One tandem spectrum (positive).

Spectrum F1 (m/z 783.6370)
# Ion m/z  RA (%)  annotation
184.072  100
599.701  1
600.626  1
723.586  16
724.577  11  C43H81O6P+•
765.701  18
Result: Lipid: SM 40:3;O2 (C45H87N2O6P, [M+H]+). Observed at 1252 s.

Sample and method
Sample origin: Homo sapiens
Mass spectrometer: LTQ Velos ETD
Run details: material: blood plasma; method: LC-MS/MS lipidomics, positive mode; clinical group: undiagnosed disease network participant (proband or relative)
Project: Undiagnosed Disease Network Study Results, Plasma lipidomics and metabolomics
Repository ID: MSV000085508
